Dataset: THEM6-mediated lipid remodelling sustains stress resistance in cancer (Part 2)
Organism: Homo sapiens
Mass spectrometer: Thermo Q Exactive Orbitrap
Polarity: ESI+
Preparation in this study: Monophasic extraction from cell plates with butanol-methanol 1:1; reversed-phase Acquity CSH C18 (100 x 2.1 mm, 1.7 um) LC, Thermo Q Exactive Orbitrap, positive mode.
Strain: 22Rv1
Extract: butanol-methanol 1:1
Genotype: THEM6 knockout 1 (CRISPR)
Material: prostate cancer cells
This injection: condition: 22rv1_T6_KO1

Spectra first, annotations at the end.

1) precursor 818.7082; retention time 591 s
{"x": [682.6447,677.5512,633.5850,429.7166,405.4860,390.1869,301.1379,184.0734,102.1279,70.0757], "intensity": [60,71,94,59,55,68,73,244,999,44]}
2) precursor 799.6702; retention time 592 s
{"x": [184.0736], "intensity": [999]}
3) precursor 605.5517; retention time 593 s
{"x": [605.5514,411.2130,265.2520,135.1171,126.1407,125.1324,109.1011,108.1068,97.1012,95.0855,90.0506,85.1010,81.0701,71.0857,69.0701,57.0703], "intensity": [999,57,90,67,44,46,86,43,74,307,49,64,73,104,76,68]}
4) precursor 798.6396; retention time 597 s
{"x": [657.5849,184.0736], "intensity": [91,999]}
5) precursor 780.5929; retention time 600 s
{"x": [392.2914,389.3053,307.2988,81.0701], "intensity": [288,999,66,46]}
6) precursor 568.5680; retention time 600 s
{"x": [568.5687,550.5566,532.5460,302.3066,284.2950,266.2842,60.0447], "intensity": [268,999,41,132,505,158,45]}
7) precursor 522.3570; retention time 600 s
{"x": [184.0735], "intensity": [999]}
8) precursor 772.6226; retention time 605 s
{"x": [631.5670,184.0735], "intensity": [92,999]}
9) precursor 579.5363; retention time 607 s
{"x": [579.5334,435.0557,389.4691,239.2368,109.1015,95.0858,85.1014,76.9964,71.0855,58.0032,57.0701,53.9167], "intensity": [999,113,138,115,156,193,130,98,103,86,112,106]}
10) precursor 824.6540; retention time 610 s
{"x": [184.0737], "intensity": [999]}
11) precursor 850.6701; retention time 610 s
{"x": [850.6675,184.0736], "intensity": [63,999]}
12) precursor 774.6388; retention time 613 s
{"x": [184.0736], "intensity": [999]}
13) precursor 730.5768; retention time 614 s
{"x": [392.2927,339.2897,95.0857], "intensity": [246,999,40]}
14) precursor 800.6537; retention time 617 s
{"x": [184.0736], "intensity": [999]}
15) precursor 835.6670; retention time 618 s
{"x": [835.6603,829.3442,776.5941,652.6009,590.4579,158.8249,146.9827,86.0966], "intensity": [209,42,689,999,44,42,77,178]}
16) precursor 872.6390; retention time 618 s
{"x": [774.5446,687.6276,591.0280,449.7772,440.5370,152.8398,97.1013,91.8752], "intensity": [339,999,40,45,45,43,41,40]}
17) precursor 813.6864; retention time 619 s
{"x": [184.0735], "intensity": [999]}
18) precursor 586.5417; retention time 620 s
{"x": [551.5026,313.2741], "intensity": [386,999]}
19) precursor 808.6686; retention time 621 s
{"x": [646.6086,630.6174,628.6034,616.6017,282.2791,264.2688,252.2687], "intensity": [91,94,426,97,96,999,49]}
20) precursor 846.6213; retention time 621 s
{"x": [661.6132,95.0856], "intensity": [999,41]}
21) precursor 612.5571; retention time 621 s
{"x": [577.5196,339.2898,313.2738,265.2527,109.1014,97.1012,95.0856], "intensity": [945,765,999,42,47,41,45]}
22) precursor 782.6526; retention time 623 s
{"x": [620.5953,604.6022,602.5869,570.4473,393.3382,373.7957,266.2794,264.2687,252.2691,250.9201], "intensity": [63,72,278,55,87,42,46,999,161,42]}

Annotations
1 (818.7082): No annotation.
2 (799.6702): [M+H]+ of SM 41:2;O2, C46H91N2O6P.
Peak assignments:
  184.0736 = C5H15NO4P+
3 (605.5517): Composition C39H73O4+; not identified further. Likely class: Glycerolipids. Confidence 0.98.
Peak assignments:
  57.0703 = C4H9+
  69.0701 = C5H9+
  71.0857 = C5H11+
  81.0701 = C6H9+
  85.1010 = C6H13+
  95.0855 = C7H11+
  97.1012 = C7H13+
  109.1011 = C8H13+
  125.1324 = C9H17+
  135.1171 = C10H15+
  265.2520 = C18H33O+
  605.5514 = C39H73O4+ (precursor)
4 (798.6396): Likely formula C46H88NO7P ([M+H]+, ion C46H89NO7P+). Likely class: Glycerophospholipids.
Peak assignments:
  184.0736 = C5H15NO4P+
  657.5849 = C43H77O4+
5 (780.5929): Composition C45H83NO7P+; not identified further. Likely class: Glycerophospholipids.
Peak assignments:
  81.0701 = C6H9+
  307.2988 = C21H39O+
  389.3053 = C25H41O3+
  392.2914 = C20H43NO4P+
6 (568.5680): C36H73NO3, seen as [M+H]+: Cer 36:0;O2. (ceramide).
Peak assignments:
  60.0447 = C2H6NO+
  266.2842 = C18H36N+
  284.2950 = C18H38NO+
  302.3066 = C18H40NO2+
  532.5460 = C36H70NO+
  550.5566 = C36H72NO2+
  568.5687 = C36H74NO3+ (precursor)
7 (522.3570): Composition C26H53NO7P+; not identified further. Likely class: Glycerophospholipids.
Peak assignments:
  184.0735 = C5H15NO4P+
8 (772.6226): [M+H]+ of PC O-36:2, C44H86NO7P.
Peak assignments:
  184.0735 = C5H15NO4P+
  631.5670 = C41H75O4+
9 (579.5363): Composition C37H71O4+; not identified further. Likely class: Glycerolipids. Confidence 0.96.
Peak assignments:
  57.0701 = C4H9+
  71.0855 = C5H11+
  85.1014 = C6H13+
  95.0858 = C7H11+
  109.1015 = C8H13+
  239.2368 = C16H31O+
  579.5334 = C37H71O4+ (precursor)
10 (824.6540): Level 3: PC O-40:4 | C48H90NO7P | [M+H]+.
Peak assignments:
  184.0737 = C5H15NO4P+
11 (850.6701): [M+H]+ of PC O-42:5, C50H92NO7P (rule-based lipid annotation).
Peak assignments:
  184.0736 = C5H15NO4P+
  850.6675 = C50H93NO7P+ (precursor)
12 (774.6388): [M+H]+ of PC O-36:1, C44H88NO7P.
Peak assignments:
  184.0736 = C5H15NO4P+
13 (730.5768): Composition C41H81NO7P+; not identified further. Likely class: Glycerophospholipids.
Peak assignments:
  95.0857 = C7H11+
  339.2897 = C21H39O3+
  392.2927 = C20H43NO4P+
14 (800.6537): Lipid: PC O-38:2 (C46H90NO7P, [M+H]+).
Peak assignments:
  184.0736 = C5H15NO4P+
15 (835.6670): [M+Na]+ of SM 42:2;O2, C47H93N2O6P.
Peak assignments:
  86.0966 = C5H12N+
  146.9827 = C2H5NaO4P+
  776.5941 = C44H84NNaO6P+
  835.6603 = C47H93N2NaO6P+ (precursor)
16 (872.6390): Lipid: PS 42:2 (C48H90NO10P, [M+H]+).
Peak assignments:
  97.1013 = C7H13+
  687.6276 = C45H83O4+
  774.5446 = C45H77NO7P+
17 (813.6864): Likely formula C47H93N2O6P ([M+H]+, ion C47H94N2O6P+). Likely class: Sphingolipids. Confidence 1.00.
Peak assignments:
  184.0735 = C5H15NO4P+
18 (586.5417): Lipid: DG 16:0_16:0 (C35H68O5, [M+NH4]+).
Peak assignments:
  313.2741 = C19H37O3+
  551.5026 = C35H67O4+
19 (808.6686): Fragments are those of a hexosylceramide. Mass fits HexCer 18:1;O2/24:2, C48H89NO8, as [M+H]+.
Peak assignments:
  252.2687 = C17H34N+
  264.2688 = C18H34N+
  282.2791 = C18H36NO+
  616.6017 = C41H78NO2+
  628.6034 = C42H78NO2+
  630.6174 = C42H80NO2+
20 (846.6213): Lipid: PS 40:1 (C46H88NO10P, [M+H]+).
Peak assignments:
  95.0856 = C7H11+
  661.6132 = C43H81O4+
21 (612.5571): Lipid: DG 16:0_18:1 (C37H70O5, [M+NH4]+).
Peak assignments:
  95.0856 = C7H11+
  97.1012 = C7H13+
  109.1014 = C8H13+
  265.2527 = C18H33O+
  313.2738 = C19H37O3+
  339.2898 = C21H39O3+
  577.5196 = C37H69O4+
22 (782.6526): [M+H]+ of HexCer 18:1;O2/22:1, C46H87NO8 (rule-based lipid annotation).
Peak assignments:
  252.2691 = C17H34N+
  264.2687 = C18H34N+
  393.3382 = C25H45O3+
  602.5869 = C40H76NO2+
  604.6022 = C40H78NO2+
